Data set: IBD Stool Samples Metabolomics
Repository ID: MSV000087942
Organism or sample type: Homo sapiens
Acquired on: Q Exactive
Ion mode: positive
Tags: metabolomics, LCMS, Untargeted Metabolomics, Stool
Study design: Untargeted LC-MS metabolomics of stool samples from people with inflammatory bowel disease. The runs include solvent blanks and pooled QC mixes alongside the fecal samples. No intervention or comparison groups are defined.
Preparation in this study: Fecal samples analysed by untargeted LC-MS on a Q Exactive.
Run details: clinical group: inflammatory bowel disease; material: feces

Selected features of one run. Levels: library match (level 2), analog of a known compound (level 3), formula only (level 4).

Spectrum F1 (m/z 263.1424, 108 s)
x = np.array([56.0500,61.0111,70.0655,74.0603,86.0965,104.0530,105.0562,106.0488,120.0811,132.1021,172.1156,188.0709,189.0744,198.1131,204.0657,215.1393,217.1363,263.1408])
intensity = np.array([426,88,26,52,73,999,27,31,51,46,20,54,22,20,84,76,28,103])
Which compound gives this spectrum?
C11H23N2O3S+; most likely C11H22N2O3S as [M+H]+. No structure assigned. Likely class: Carboxylic acids and derivatives. (p = 0.98).
Structure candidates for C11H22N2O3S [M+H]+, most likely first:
  0.30 methionylisoleucine, CCC(C)C(NC(=O)C(N)CCSC)C(=O)O
  0.17 Met-Leu, CSCCC(N)C(=O)NC(CC(C)C)C(=O)O
  0.53 something else
Fragment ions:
  56.0500: C3H6N+
  61.0111: C2H5S+
  74.0603: C3H8NO+
  86.0965: C5H12N+
  104.0530: C4H10NS+
  120.0811: C8H10N+
  132.1021: C6H14NO2+
  215.1393: C10H19N2O3+ loss of CH4S
  263.1408: precursor

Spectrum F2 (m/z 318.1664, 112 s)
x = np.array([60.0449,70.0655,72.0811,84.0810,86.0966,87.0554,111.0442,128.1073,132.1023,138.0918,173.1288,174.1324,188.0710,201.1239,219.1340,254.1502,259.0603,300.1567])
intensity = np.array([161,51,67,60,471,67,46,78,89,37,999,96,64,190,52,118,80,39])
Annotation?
C13H24N3O6+; most likely C13H23N3O6 as [M+H]+. No structure assigned. (p = 0.97).
Fragment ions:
  60.0449: C2H6NO+
  70.0655: C4H8N+
  72.0811: C4H10N+
  84.0810: C5H10N+
  86.0966: C5H12N+
  87.0554: C3H7N2O+
  111.0442: C6H7O2+
  128.1073: C7H14NO+
  132.1023: C6H14NO2+
  173.1288: C8H17N2O2+
  188.0710: C11H10NO2+
  201.1239: C9H17N2O3+
  219.1340: C9H19N2O4+ loss of C4H5NO2
  254.1502: C12H20N3O3+ loss of CH2O2 + H2O

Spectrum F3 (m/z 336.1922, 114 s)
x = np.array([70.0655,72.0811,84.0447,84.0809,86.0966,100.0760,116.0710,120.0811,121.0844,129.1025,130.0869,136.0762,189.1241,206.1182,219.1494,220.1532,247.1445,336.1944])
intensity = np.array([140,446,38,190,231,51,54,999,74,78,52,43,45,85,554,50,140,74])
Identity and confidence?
C17H26N3O4+; most likely C17H25N3O4 as [M+H]+. No structure assigned. (p = 0.98).
Structure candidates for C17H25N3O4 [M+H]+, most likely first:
  0.45 Phe-Val-Ala, CC(NC(=O)C(NC(=O)C(N)Cc1ccccc1)C(C)C)C(=O)O
  0.08 Phe-Ala-Val, CC(NC(=O)C(N)Cc1ccccc1)C(=O)NC(C(=O)O)C(C)C
  0.47 something else
Fragment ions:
  70.0655: C4H8N+
  72.0811: C4H10N+
  84.0809: C5H10N+
  86.0966: C5H12N+
  100.0760: C5H10NO+
  116.0710: C5H10NO2+
  120.0811: C8H10N+
  129.1025: C6H13N2O+
  130.0869: C6H12NO2+
  136.0762: C8H10NO+
  189.1241: C8H17N2O3+
  206.1182: C12H16NO2+
  219.1494: C13H19N2O+
  247.1445: C14H19N2O2+ loss of C3H7NO2
  336.1944: precursor

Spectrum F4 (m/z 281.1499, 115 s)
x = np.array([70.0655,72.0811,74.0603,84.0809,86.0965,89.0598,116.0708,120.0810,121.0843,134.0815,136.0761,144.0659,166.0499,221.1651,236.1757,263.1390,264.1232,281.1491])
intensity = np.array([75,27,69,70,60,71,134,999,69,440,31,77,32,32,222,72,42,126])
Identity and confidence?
C14H21N2O4+; most likely C14H20N2O4 as [M+H]+. No structure assigned. Likely class: Carboxylic acids and derivatives. (p = 0.96).
Structure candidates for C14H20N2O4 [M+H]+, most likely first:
  0.21 COC(=O)C(NC(=O)C(N)Cc1ccccc1)C(C)O (in silico)
  0.79 something else
Fragment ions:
  70.0655: C4H8N+
  74.0603: C3H8NO+
  84.0809: C5H10N+
  86.0965: C5H12N+
  116.0708: C5H10NO2+
  120.0810: C8H10N+
  134.0815: C5H12NO3+
  144.0659: C6H10NO3+
  263.1390: C14H19N2O3+ loss of H2O
  264.1232: C14H18NO4+ loss of NH3
  281.1491: precursor

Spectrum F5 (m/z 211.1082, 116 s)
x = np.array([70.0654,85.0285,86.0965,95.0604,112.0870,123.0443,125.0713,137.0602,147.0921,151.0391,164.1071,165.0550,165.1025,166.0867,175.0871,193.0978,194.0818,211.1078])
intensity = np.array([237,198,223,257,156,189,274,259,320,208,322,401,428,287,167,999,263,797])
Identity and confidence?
C10H15N2O3+; most likely C10H14N2O3 as [M+H]+. No structure assigned. (p = 0.82).
Fragment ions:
  70.0654: C4H8N+
  85.0285: C4H5O2+
  86.0965: C5H12N+
  95.0604: C5H7N2+
  123.0443: C7H7O2+ loss of C3H8N2O
  125.0713: C6H9N2O+ loss of C4H6O2
  137.0602: C8H9O2+ loss of C2H6N2O
  147.0921: C9H11N2+ loss of CH2O2 + H2O
  151.0391: C8H7O3+ loss of C2H8N2
  165.0550: C9H9O3+ loss of CH6N2
  165.1025: C9H13N2O+ loss of CH2O2
  166.0867: C9H12NO2+ loss of CH3NO
  175.0871: C10H11N2O+ loss of 2 H2O
  193.0978: C10H13N2O2+ loss of H2O
  194.0818: C10H12NO3+ loss of NH3
  211.1078: precursor

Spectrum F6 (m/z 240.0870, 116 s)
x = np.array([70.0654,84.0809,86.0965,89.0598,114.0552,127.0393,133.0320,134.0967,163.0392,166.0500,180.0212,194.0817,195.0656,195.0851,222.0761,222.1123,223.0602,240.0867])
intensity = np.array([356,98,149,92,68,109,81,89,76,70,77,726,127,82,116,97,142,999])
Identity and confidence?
C11H14NO5+; most likely C11H13NO5 as [M+H]+. No structure assigned. Likely class: Carboxylic acids and derivatives. (p = 0.92).
Structure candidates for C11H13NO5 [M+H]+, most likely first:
  0.06 CC(C(=O)O)N1C(=O)C2C3CCC(O3)C2C1=O
  0.04 O=C(O)C1CCCN1Cc1cc(=O)c(O)co1
  0.03 CC(=O)NC(Cc1ccc(O)c(O)c1)C(=O)O
  0.87 something else
Fragment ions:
  70.0654: C4H8N+
  84.0809: C5H10N+
  89.0598: C4H9O2+
  114.0552: C5H8NO2+
  127.0393: C6H7O3+
  134.0967: C9H12N+
  163.0392: C9H7O3+ loss of C2H7NO2
  166.0500: C8H8NO3+ loss of C3H6O2
  194.0817: C10H12NO3+ loss of CH2O2
  195.0656: C10H11O4+ loss of CH3NO
  222.0761: C11H12NO4+ loss of H2O
  223.0602: C11H11O5+ loss of NH3
  240.0867: precursor

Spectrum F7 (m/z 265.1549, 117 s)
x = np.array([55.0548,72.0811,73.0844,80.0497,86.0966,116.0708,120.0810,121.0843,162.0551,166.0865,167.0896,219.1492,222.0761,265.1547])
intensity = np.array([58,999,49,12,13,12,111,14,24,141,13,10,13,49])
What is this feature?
[M+H]+, C14H20N2O3, CC(C)C(N)C(=O)NC(Cc1ccccc1)C(=O)O, Valylphenylalanine [level 2]. (Organic acids and derivatives / Carboxylic acids and derivatives).
Fragment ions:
  55.0548: C4H7+
  72.0811: C4H10N+ valine immonium
  86.0966: C5H12N+
  116.0708: C5H10NO2+
  120.0810: C8H10N+ phenylalanine immonium
  166.0865: C9H12NO2+ (*NC(Cc1ccccc1)C(=O)O)
  265.1547: precursor

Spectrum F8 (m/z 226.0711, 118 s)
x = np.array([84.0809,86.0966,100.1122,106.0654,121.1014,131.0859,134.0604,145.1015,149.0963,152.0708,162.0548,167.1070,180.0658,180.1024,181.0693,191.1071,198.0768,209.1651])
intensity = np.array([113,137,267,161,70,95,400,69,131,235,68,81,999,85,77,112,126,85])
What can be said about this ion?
The ion is C10H12NO5+. Likely class: Carboxylic acids and derivatives. (p = 0.97).
Fragment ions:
  106.0654: C7H8N+
  134.0604: C8H8NO+ loss of C2H4O4
  152.0708: C8H10NO2+ loss of C2H2O3
  162.0548: C9H8NO2+ loss of CH2O2 + H2O
  180.0658: C9H10NO3+ loss of CH2O2
  198.0768: C9H12NO4+ loss of CO

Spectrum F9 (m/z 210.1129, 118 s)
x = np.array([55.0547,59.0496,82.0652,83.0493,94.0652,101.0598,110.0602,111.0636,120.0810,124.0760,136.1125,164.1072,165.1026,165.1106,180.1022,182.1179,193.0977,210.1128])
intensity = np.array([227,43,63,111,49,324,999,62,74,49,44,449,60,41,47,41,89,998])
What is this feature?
The ion is C11H16NO3+. (p = 1.00).
Fragment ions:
  55.0547: C4H7+
  59.0496: C3H7O+
  82.0652: C5H8N+
  83.0493: C5H7O+
  94.0652: C6H8N+
  101.0598: C5H9O2+
  110.0602: C6H8NO+
  120.0810: C8H10N+ loss of C3H6O3
  124.0760: C7H10NO+ loss of C4H6O2
  136.1125: C9H14N+ loss of C2H2O3
  164.1072: C10H14NO+ loss of CH2O2
  180.1022: C10H14NO2+ loss of CH2O
  182.1179: C10H16NO2+ loss of CO
  210.1128: precursor

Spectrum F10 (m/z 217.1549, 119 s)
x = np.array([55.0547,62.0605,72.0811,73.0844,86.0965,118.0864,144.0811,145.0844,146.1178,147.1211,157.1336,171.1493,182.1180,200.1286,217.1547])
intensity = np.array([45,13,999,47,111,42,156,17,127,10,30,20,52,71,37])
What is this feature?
C10H21N2O3+; most likely C10H20N2O3 as [M+H]+. No structure assigned. Likely class: Carboxylic acids and derivatives. (p = 0.99).
Structure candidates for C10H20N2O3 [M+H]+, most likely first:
  0.17 Valylvaline, CC(C)C(N)C(=O)NC(C(=O)O)C(C)C
  0.83 something else
Fragment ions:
  55.0547: C4H7+
  72.0811: C4H10N+
  86.0965: C5H12N+
  118.0864: C5H12NO2+ loss of C5H9NO
  146.1178: C7H16NO2+ loss of C3H5NO
  182.1180: C10H16NO2+ loss of H2O + NH3
  200.1286: C10H18NO3+ loss of NH3
  217.1547: precursor

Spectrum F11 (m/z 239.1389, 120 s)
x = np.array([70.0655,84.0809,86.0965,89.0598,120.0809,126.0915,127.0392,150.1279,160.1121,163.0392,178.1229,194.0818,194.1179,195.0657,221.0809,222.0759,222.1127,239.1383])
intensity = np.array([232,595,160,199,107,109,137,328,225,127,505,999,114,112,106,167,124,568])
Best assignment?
The ion is C12H19N2O3+. (p = 0.92).
Fragment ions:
  70.0655: C4H8N+
  84.0809: C5H10N+
  86.0965: C5H12N+
  120.0809: C8H10N+
  126.0915: C7H12NO+
  127.0392: C6H7O3+
  150.1279: C10H16N+ loss of C2H3NO3
  160.1121: C11H14N+ loss of CH5NO3
  178.1229: C11H16NO+ loss of CH3NO2
  194.0818: C10H12NO3+ loss of C2H7N
  194.1179: C11H16NO2+ loss of CH3NO
  222.1127: C12H16NO3+ loss of NH3
  239.1383: precursor

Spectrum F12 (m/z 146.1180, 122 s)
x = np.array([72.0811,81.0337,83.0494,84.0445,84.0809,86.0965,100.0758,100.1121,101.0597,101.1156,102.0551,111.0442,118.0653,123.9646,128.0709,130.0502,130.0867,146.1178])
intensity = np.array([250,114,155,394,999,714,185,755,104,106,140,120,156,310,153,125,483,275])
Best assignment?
The ion is C7H16NO2+. Likely class: Carboxylic acids and derivatives. (p = 1.00).
Fragment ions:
  72.0811: C4H10N+ loss of C3H6O2
  83.0494: C5H7O+ loss of C2H9NO
  84.0445: C4H6NO+ loss of C3H10O
  84.0809: C5H10N+ loss of C2H6O2
  86.0965: C5H12N+ loss of C2H4O2
  100.0758: C5H10NO+ loss of C2H6O
  100.1121: C6H14N+ loss of CH2O2
  101.0597: C5H9O2+ loss of C2H7N
  102.0551: C4H8NO2+ loss of C3H8
  130.0867: C6H12NO2+ loss of CH4
  146.1178: precursor

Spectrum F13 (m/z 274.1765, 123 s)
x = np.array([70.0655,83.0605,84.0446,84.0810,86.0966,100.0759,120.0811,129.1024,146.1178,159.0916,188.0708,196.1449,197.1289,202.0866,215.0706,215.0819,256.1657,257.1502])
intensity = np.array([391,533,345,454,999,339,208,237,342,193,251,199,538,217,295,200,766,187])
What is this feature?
C12H24N3O4+; most likely C12H23N3O4 as [M+H]+. No structure assigned. Likely class: Carboxylic acids and derivatives. (p = 0.95).
Fragment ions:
  70.0655: C4H8N+
  83.0605: C4H7N2+
  84.0446: C4H6NO+
  84.0810: C5H10N+
  86.0966: C5H12N+
  100.0759: C5H10NO+
  120.0811: C8H10N+
  129.1024: C6H13N2O+
  146.1178: C7H16NO2+
  159.0916: C10H11N2+
  196.1449: C10H18N3O+ loss of C2H6O3
  197.1289: C10H17N2O2+ loss of C2H7NO2
  256.1657: C12H22N3O3+ loss of H2O
  257.1502: C12H21N2O4+ loss of NH3

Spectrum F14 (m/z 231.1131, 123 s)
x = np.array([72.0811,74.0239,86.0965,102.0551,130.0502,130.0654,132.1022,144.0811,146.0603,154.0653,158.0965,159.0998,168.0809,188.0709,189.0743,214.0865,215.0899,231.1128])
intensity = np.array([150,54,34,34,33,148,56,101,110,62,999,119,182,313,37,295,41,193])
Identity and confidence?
[M+H]+, C13H14N2O2, CC1NC(C(=O)O)Cc2c1[nH]c1ccccc21, Tetrahydroharman-3-carboxylic acid [level 2]. (Alkaloids and derivatives > Harmala alkaloids).
Fragment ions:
  74.0239: C2H4NO2+
  102.0551: C4H8NO2+
  130.0654: C9H8N+ indolylmethyl (quinolinium)
  144.0811: C10H10N+ loss of C3H5NO2
  146.0603: C9H8NO+ loss of C4H7NO
  154.0653: C11H8N+ loss of C2H7NO2
  158.0965: C11H12N+ loss of C2H3NO2
  168.0809: C12H10N+ loss of CH5NO2
  188.0709: C11H10NO2+ loss of C2H5N
  214.0865: C13H12NO2+ loss of NH3
  231.1128: precursor

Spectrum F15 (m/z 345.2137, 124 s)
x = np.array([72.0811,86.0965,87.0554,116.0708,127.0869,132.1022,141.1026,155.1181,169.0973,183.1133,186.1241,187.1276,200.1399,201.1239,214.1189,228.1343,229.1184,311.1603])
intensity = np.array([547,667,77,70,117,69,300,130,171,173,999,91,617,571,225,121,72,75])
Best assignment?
C15H29N4O5+; most likely C15H28N4O5 as [M+H]+. No structure assigned. (p = 1.00).
Fragment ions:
  72.0811: C4H10N+
  86.0965: C5H12N+
  87.0554: C3H7N2O+
  116.0708: C5H10NO2+
  127.0869: C6H11N2O+
  132.1022: C6H14NO2+
  141.1026: C7H13N2O+
  155.1181: C8H15N2O+
  169.0973: C8H13N2O2+
  183.1133: C9H15N2O2+
  186.1241: C8H16N3O2+
  200.1399: C9H18N3O2+
  201.1239: C9H17N2O3+
  214.1189: C9H16N3O3+
  228.1343: C10H18N3O3+
  229.1184: C10H17N2O4+

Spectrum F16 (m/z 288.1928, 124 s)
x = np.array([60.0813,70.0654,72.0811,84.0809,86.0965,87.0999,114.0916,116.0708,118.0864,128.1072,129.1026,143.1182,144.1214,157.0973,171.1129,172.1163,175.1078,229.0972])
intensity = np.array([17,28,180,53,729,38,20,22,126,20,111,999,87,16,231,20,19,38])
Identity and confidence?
C13H26N3O4+; most likely C13H25N3O4 as [M+H]+. No structure assigned. (p = 0.99).
Structure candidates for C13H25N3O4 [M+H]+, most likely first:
  0.23 Gly-Ile-Val, CCC(C)C(NC(=O)CN)C(=O)NC(C(=O)O)C(C)C
  0.07 Gly-Leu-Val, CC(C)CC(NC(=O)CN)C(=O)NC(C(=O)O)C(C)C
  0.70 something else
Fragment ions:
  72.0811: C4H10N+
  84.0809: C5H10N+
  86.0965: C5H12N+
  118.0864: C5H12NO2+
  129.1026: C6H13N2O+
  143.1182: C7H15N2O+
  171.1129: C8H15N2O2+

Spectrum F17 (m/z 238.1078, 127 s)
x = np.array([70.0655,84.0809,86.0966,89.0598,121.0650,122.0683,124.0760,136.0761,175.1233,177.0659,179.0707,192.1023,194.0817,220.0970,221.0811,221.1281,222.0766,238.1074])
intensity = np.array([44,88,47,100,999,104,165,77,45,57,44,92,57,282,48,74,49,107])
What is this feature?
C12H16NO4+; most likely C12H15NO4 as [M+H]+. No structure assigned. (p = 0.96).
Structure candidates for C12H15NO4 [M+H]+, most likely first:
  0.45 4-[2-(4-hydroxyphenyl)ethylamino]-4-oxobutanoic acid, O=C(O)CCC(=O)NCCc1ccc(O)cc1
  0.05 CC(C(=O)O)C(=O)NCCc1ccc(O)cc1
  0.50 something else
Fragment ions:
  70.0655: C4H8N+
  84.0809: C5H10N+
  86.0966: C5H12N+
  89.0598: C4H9O2+
  121.0650: C8H9O+
  124.0760: C7H10NO+
  136.0761: C8H10NO+
  179.0707: C10H11O3+ loss of C2H5NO
  192.1023: C11H14NO2+ loss of CH2O2
  194.0817: C10H12NO3+ loss of C2H4O
  220.0970: C12H14NO3+ loss of H2O
  221.0811: C12H13O4+ loss of NH3
  222.0766: C11H12NO4+ loss of CH4
  238.1074: precursor

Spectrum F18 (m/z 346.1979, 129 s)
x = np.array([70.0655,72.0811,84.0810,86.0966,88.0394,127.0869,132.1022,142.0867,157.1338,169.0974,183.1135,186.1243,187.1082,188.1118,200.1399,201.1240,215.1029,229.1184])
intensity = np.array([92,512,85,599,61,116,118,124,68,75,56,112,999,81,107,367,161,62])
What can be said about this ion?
C15H28N3O6+; most likely C15H27N3O6 as [M+H]+. No structure assigned. Likely class: Polypeptides. (p = 0.96).
Structure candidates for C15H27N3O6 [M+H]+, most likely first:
  0.09 Val-Asp-Ile, CCC(C)C(NC(=O)C(CC(=O)O)NC(=O)C(N)C(C)C)C(=O)O
  0.07 Val-Asp-Leu, CC(C)CC(NC(=O)C(CC(=O)O)NC(=O)C(N)C(C)C)C(=O)O
  0.84 something else
Fragment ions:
  70.0655: C4H8N+
  72.0811: C4H10N+
  84.0810: C5H10N+
  86.0966: C5H12N+
  88.0394: C3H6NO2+
  127.0869: C6H11N2O+
  132.1022: C6H14NO2+
  142.0867: C7H12NO2+
  157.1338: C8H17N2O+
  169.0974: C8H13N2O2+
  183.1135: C9H15N2O2+
  186.1243: C8H16N3O2+
  187.1082: C8H15N2O3+
  200.1399: C9H18N3O2+
  201.1240: C9H17N2O3+
  215.1029: C9H15N2O4+
  229.1184: C10H17N2O4+

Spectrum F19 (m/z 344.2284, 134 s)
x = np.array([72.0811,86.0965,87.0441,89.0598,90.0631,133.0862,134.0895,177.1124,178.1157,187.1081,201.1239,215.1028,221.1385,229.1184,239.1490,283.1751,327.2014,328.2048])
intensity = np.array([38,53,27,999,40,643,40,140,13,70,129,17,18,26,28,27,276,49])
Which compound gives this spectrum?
heptaethylene glycol, OCCOCCOCCOCCOCCOCCOCCO; C14H30O8, [M+NH4]+. No standard was run. Likely class: Organooxygen compounds. (p = 0.95).
Structure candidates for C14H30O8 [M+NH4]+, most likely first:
  0.95 heptaethylene glycol, OCCOCCOCCOCCOCCOCCOCCO
  0.05 something else
Fragment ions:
  89.0598: C4H9O2+ (*CCOCCO)
  133.0862: C6H13O3+ (*CCOCCOCCO)
  177.1124: C8H17O4+ (*CCOCCOCCOCCO)
  327.2014: C14H31O8+ loss of NH3

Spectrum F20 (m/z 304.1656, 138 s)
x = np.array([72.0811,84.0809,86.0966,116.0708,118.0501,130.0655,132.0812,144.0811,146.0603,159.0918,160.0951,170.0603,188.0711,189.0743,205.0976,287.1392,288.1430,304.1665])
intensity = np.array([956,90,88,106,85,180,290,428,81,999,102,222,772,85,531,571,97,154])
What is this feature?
[M+H]+ of C16H21N3O3. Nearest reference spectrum Val-trp, CC(C)C(N)C(=O)NC(Cc1c[nH]c2ccccc12)C(=O)O; the fit is partial, so an isomer is as likely. (Carboxylic acids and derivatives).
Fragment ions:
  72.0811: C4H10N+
  84.0809: C5H10N+
  86.0966: C5H12N+
  116.0708: C5H10NO2+
  130.0655: C9H8N+
  132.0812: C9H10N+
  144.0811: C10H10N+
  146.0603: C9H8NO+
  159.0918: C10H11N2+
  170.0603: C11H8NO+
  188.0711: C11H10NO2+
  205.0976: C11H13N2O2+ loss of C5H9NO
  287.1392: C16H19N2O3+ loss of NH3
  304.1665: precursor

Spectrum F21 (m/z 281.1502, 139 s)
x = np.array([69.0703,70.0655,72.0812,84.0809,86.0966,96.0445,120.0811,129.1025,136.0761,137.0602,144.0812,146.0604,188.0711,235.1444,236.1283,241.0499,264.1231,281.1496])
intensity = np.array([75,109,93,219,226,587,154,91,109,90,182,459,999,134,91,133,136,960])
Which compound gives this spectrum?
C14H21N2O4+; most likely C14H20N2O4 as [M+H]+. No structure assigned. (p = 0.82).
Structure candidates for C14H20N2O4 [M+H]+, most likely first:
  0.19 3-methyl-2-(2-pyridin-3-yloxypropanoylamino)pentanoic acid, CCC(C)C(NC(=O)C(C)Oc1cccnc1)C(=O)O
  0.81 something else
Fragment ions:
  69.0703: C5H9+
  70.0655: C4H8N+
  72.0812: C4H10N+
  84.0809: C5H10N+
  86.0966: C5H12N+
  96.0445: C5H6NO+
  120.0811: C8H10N+
  129.1025: C6H13N2O+
  136.0761: C8H10NO+
  137.0602: C8H9O2+
  144.0812: C10H10N+
  146.0604: C9H8NO+
  188.0711: C11H10NO2+ loss of C3H11NO2
  235.1444: C13H19N2O2+ loss of CH2O2
  236.1283: C13H18NO3+ loss of CH3NO
  264.1231: C14H18NO4+ loss of NH3
  281.1496: precursor

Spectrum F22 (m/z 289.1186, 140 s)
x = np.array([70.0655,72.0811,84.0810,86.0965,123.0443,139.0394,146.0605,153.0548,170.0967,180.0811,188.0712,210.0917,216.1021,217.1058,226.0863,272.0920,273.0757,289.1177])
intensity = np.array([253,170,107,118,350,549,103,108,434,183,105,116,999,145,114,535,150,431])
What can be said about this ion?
The ion is C15H17N2O4+. (p = 0.92).
Fragment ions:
  70.0655: C4H8N+
  72.0811: C4H10N+
  84.0810: C5H10N+
  86.0965: C5H12N+
  123.0443: C7H7O2+
  139.0394: C7H7O3+
  146.0605: C9H8NO+
  153.0548: C8H9O3+
  170.0967: C12H12N+
  180.0811: C13H10N+
  188.0712: C11H10NO2+
  210.0917: C14H12NO+ loss of CH5NO3
  216.1021: C13H14NO2+ loss of C2H3NO2
  226.0863: C14H12NO2+ loss of CH5NO2
  272.0920: C15H14NO4+ loss of NH3
  289.1177: precursor

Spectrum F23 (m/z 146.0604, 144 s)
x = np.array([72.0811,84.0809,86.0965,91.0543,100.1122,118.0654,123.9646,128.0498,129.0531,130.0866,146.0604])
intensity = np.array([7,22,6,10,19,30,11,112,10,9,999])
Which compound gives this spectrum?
The ion is C9H8NO+. (p = 0.96).
Fragment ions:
  91.0543: C7H7+ loss of C2HNO
  118.0654: C8H8N+ loss of CO
  128.0498: C9H6N+ loss of H2O
  146.0604: precursor

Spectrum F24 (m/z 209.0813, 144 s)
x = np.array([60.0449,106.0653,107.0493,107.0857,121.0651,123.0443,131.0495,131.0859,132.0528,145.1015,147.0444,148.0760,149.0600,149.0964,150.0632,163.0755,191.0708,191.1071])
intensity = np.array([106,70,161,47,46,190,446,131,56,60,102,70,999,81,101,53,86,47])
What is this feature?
The ion is C11H13O4+. (p = 1.00).
Fragment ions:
  107.0493: C7H7O+
  107.0857: C8H11+
  121.0651: C8H9O+ loss of C3H4O3
  123.0443: C7H7O2+ loss of C4H6O2
  131.0495: C9H7O+ loss of C2H6O3
  131.0859: C10H11+ loss of CH2O4
  147.0444: C9H7O2+ loss of C2H6O2
  149.0600: C9H9O2+ loss of C2H4O2
  163.0755: C10H11O2+ loss of CH2O2
  191.0708: C11H11O3+ loss of H2O

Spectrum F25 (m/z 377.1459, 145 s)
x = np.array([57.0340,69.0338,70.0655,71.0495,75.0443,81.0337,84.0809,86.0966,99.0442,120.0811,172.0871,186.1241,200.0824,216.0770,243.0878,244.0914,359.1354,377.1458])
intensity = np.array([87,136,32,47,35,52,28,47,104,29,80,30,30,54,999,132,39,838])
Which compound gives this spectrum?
[M+H]+, C17H20N4O6, Cc1cc2nc3c(=O)[nH]c(=O)nc-3n(CC(O)C(O)C(O)CO)c2cc1C, Riboflavin [level 2]. Belongs to Organoheterocyclic compounds > Pteridines and derivatives.
Fragment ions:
  57.0340: C3H5O+
  69.0338: C4H5O+
  71.0495: C4H7O+
  75.0443: C3H7O2+
  81.0337: C5H5O+
  99.0442: C5H7O2+
  172.0871: C10H10N3+
  200.0824: C11H10N3O+
  216.0770: C11H10N3O2+
  243.0878: C12H11N4O2+ (*n1c2nc(=O)[nH]c(=O)c-2nc2cc(C)c(C)cc21)
  359.1354: C17H19N4O5+ loss of H2O
  377.1458: precursor

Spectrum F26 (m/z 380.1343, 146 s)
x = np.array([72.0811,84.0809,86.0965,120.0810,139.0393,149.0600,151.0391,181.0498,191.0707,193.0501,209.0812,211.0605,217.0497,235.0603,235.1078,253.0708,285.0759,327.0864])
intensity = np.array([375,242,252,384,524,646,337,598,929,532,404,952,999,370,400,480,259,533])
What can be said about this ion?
The ion is C18H22NO8+. (p = 0.99).
Fragment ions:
  139.0393: C7H7O3+
  149.0600: C9H9O2+
  151.0391: C8H7O3+
  181.0498: C9H9O4+
  191.0707: C11H11O3+
  193.0501: C10H9O4+
  209.0812: C11H13O4+
  211.0605: C10H11O5+
  217.0497: C12H9O4+
  235.0603: C12H11O5+
  253.0708: C12H13O6+
  285.0759: C16H13O5+ loss of C2H9NO3
  327.0864: C18H15O6+ loss of 2 H2O + NH3

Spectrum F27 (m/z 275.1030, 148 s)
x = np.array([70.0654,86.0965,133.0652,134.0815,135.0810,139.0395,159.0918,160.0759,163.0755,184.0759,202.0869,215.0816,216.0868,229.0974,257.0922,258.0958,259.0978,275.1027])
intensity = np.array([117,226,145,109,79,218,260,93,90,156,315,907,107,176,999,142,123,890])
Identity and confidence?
The ion is C14H15N2O4+. (p = 0.99).
Fragment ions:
  70.0654: C4H8N+
  133.0652: C9H9O+
  135.0810: C9H11O+
  139.0395: C7H7O3+
  159.0918: C10H11N2+
  160.0759: C10H10NO+
  163.0755: C10H11O2+
  184.0759: C12H10NO+ loss of C2H5NO3
  202.0869: C12H12NO2+ loss of C2H3NO2
  215.0816: C12H11N2O2+ loss of C2H4O2
  229.0974: C13H13N2O2+ loss of CH2O2
  257.0922: C14H13N2O3+ loss of H2O
  275.1027: precursor

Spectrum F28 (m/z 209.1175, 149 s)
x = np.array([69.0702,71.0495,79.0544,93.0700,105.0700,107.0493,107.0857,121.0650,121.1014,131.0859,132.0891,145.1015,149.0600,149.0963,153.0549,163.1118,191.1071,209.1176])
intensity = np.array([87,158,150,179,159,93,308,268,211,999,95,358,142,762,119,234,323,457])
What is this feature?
The ion is C12H17O3+. (p = 1.00).
Fragment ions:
  69.0702: C5H9+
  71.0495: C4H7O+
  79.0544: C6H7+
  93.0700: C7H9+
  105.0700: C8H9+
  107.0493: C7H7O+
  107.0857: C8H11+
  121.0650: C8H9O+ loss of C4H8O2
  121.1014: C9H13+ loss of C3H4O3
  131.0859: C10H11+ loss of C2H6O3
  145.1015: C11H13+ loss of CH2O2 + H2O
  149.0600: C9H9O2+ loss of C3H8O
  149.0963: C10H13O+ loss of C2H4O2
  153.0549: C8H9O3+ loss of C4H8
  163.1118: C11H15O+ loss of CH2O2
  191.1071: C12H15O2+ loss of H2O
  209.1176: precursor

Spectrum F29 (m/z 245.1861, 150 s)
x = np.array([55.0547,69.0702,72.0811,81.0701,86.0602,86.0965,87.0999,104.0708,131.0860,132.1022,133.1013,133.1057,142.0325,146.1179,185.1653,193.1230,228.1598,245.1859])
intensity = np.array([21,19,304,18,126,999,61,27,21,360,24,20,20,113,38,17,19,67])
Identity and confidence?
C12H25N2O3+; most likely C12H24N2O3 as [M+H]+. No structure assigned. Likely class: Carboxylic acids and derivatives. (p = 0.96).
Fragment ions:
  72.0811: C4H10N+
  86.0602: C4H8NO+
  86.0965: C5H12N+
  132.1022: C6H14NO2+
  146.1179: C7H16NO2+ loss of C5H9NO
  245.1859: precursor
